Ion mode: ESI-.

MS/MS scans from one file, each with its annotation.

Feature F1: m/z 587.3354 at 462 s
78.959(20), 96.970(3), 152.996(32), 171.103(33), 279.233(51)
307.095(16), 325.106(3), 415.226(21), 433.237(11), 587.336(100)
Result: The ion is C30H52O9P-. Likely class: Glycerophospholipids. (p = 1.00).
Peak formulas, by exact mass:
- 78.959 O3P-
- 96.970 H2O4P-
- 152.996 C3H6O5P-
- 171.103 C9H15O3-
- 279.233 C18H31O2-
- 307.095 C12H20O7P-
- 325.106 C12H22O8P-
- 415.226 C21H36O6P-
- 433.237 C21H38O7P-
- 587.336 C30H52O9P- precursor

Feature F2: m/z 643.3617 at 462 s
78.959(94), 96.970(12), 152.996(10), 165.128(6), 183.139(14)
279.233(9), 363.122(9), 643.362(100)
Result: The ion is C33H56O10P-. Likely class: Glycerophospholipids. (p = 0.97).
Peak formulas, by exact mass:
- 78.959 O3P-
- 96.970 H2O4P-
- 152.996 C3H6O5P-
- 165.128 C11H17O-
- 183.139 C11H19O2-
- 279.233 C18H31O2-
- 363.122 C15H24O8P-
- 643.362 C33H56O10P- precursor

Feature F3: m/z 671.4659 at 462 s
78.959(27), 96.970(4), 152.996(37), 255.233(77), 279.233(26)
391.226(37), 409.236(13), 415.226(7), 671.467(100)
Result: Lipid: PA 16:0_18:2 (C37H69O8P, [M-H]-).
Peak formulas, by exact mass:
- 78.959 O3P-
- 96.970 H2O4P-
- 152.996 C3H6O5P-
- 255.233 C16H31O2-
- 279.233 C18H31O2-
- 391.226 C19H36O6P-
- 409.236 C19H38O7P-
- 415.226 C21H36O6P-
- 671.467 C37H68O8P- precursor

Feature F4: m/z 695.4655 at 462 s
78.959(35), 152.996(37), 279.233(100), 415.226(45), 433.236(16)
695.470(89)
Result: PA 18:2_18:2, C39H69O8P, [M-H]-; phosphatidic acid by its class-specific fragments.
Peak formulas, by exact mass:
- 78.959 O3P-
- 152.996 C3H6O5P-
- 279.233 C18H31O2-
- 415.226 C21H36O6P-
- 433.236 C21H38O7P-
- 695.470 C39H68O8P- precursor

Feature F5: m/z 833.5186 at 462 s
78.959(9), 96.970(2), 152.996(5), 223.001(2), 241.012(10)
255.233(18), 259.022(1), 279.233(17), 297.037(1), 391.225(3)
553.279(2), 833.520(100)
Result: Lipid: PI 16:0_18:2 (C43H79O13P, [M-H]-).
Peak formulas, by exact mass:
- 78.959 O3P-
- 96.970 H2O4P-
- 152.996 C3H6O5P-
- 223.001 C6H8O7P-
- 241.012 C6H10O8P-
- 255.233 C16H31O2-
- 259.022 C6H12O9P-
- 279.233 C18H31O2-
- 297.037 C9H14O9P-
- 391.225 C19H36O6P-
- 553.279 C25H46O11P-
- 833.520 C43H78O13P- precursor

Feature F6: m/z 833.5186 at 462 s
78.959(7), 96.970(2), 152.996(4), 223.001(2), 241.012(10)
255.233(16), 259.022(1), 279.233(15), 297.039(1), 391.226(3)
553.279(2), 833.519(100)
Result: [M-H]- of PI 16:0_18:2, C43H79O13P (rule-based lipid annotation).
Peak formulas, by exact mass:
- 78.959 O3P-
- 96.970 H2O4P-
- 152.996 C3H6O5P-
- 223.001 C6H8O7P-
- 241.012 C6H10O8P-
- 255.233 C16H31O2-
- 259.022 C6H12O9P-
- 279.233 C18H31O2-
- 297.039 C9H14O9P-
- 391.226 C19H36O6P-
- 553.279 C25H46O11P-
- 833.519 C43H78O13P- precursor

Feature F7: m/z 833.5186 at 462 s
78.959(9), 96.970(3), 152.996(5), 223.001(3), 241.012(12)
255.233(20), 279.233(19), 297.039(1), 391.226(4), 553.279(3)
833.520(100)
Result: Head-group and chain ions give phosphatidylinositol: PI 16:0_18:2, C43H79O13P, [M-H]-.
Peak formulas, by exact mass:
- 78.959 O3P-
- 96.970 H2O4P-
- 152.996 C3H6O5P-
- 223.001 C6H8O7P-
- 241.012 C6H10O8P-
- 255.233 C16H31O2-
- 279.233 C18H31O2-
- 297.039 C9H14O9P-
- 391.226 C19H36O6P-
- 553.279 C25H46O11P-
- 833.520 C43H78O13P- precursor

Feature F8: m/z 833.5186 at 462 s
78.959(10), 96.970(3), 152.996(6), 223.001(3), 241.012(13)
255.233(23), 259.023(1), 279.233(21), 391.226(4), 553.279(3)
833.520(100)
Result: Lipid: PI 16:0_18:2 (C43H79O13P, [M-H]-). Double-bond positions are not determined.
Peak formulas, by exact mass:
- 78.959 O3P-
- 96.970 H2O4P-
- 152.996 C3H6O5P-
- 223.001 C6H8O7P-
- 241.012 C6H10O8P-
- 255.233 C16H31O2-
- 259.023 C6H12O9P-
- 279.233 C18H31O2-
- 391.226 C19H36O6P-
- 553.279 C25H46O11P-
- 833.520 C43H78O13P- precursor

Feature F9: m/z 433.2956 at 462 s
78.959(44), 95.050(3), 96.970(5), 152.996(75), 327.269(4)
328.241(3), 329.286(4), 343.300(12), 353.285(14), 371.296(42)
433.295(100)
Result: Unknown.

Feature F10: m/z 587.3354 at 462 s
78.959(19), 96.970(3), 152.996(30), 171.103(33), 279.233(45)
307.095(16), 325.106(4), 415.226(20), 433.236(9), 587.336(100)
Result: The ion is C30H52O9P-. Likely class: Glycerophospholipids. (p = 1.00).
Peak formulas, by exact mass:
- 78.959 O3P-
- 96.970 H2O4P-
- 152.996 C3H6O5P-
- 171.103 C9H15O3-
- 279.233 C18H31O2-
- 307.095 C12H20O7P-
- 325.106 C12H22O8P-
- 415.226 C21H36O6P-
- 433.236 C21H38O7P-
- 587.336 C30H52O9P- precursor

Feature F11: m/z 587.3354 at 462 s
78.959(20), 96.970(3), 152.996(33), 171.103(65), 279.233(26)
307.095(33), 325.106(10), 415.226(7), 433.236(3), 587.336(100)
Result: The ion is C30H52O9P-. Likely class: Glycerophospholipids. (p = 1.00).
Peak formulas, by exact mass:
- 78.959 O3P-
- 96.970 H2O4P-
- 152.996 C3H6O5P-
- 171.103 C9H15O3-
- 279.233 C18H31O2-
- 307.095 C12H20O7P-
- 325.106 C12H22O8P-
- 415.226 C21H36O6P-
- 433.236 C21H38O7P-
- 587.336 C30H52O9P- precursor

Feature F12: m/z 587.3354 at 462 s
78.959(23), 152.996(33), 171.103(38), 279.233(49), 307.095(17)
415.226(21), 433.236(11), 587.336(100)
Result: The ion is C30H52O9P-. Likely class: Glycerophospholipids. (p = 1.00).
Peak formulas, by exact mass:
- 78.959 O3P-
- 152.996 C3H6O5P-
- 171.103 C9H15O3-
- 279.233 C18H31O2-
- 307.095 C12H20O7P-
- 415.226 C21H36O6P-
- 433.236 C21H38O7P-
- 587.336 C30H52O9P- precursor

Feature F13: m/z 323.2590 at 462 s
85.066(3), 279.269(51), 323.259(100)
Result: Ion C20H35O3-, likely [M-H]- of C20H36O3; structure open. (p = 0.99).
Peak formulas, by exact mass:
- 85.066 C5H9O-
- 279.269 C19H35O-
- 323.259 C20H35O3- precursor

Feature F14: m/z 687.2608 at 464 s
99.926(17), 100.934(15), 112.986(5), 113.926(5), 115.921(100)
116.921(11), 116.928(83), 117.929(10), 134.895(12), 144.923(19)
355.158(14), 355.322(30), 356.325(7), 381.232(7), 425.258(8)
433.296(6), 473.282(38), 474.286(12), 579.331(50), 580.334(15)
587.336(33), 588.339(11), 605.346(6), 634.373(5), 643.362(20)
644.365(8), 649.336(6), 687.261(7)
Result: No annotation.

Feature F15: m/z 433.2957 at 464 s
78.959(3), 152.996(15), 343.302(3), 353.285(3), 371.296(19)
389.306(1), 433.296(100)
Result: Unknown.

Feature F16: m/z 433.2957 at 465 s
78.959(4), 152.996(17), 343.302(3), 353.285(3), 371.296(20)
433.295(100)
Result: No confident match or formula.

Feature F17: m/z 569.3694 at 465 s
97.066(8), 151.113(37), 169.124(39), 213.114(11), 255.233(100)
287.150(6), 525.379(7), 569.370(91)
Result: The ion is C31H53O9-. (p = 0.94).
Peak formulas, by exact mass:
- 97.066 C6H9O-
- 151.113 C10H15O-
- 169.124 C10H17O2-
- 213.114 C11H17O4-
- 255.233 C16H31O2-
- 287.150 C14H23O6-
- 525.379 C30H53O7-
- 569.370 C31H53O9- precursor

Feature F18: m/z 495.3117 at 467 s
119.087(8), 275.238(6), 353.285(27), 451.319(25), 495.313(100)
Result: Ion C31H43O5-, likely [M-H]- of C31H44O5; structure open. (p = 0.98).
Peak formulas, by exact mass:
- 119.087 C9H11-
- 275.238 C19H31O-
- 353.285 C25H37O-
- 495.313 C31H43O5- precursor

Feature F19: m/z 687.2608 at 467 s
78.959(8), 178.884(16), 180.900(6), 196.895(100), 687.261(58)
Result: Not annotated.

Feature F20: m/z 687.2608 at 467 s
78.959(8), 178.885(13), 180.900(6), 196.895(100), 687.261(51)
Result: No annotation.

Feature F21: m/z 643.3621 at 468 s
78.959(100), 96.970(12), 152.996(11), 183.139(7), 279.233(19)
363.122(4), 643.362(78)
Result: Ion C33H56O10P-, likely [M-H]- of C33H57O10P; structure open. Likely class: Glycerophospholipids. (p = 0.94).
Peak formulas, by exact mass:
- 78.959 O3P-
- 96.970 H2O4P-
- 152.996 C3H6O5P-
- 183.139 C11H19O2-
- 279.233 C18H31O2-
- 363.122 C15H24O8P-
- 643.362 C33H56O10P- precursor

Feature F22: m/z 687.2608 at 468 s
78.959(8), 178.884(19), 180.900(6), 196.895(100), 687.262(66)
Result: No annotation.
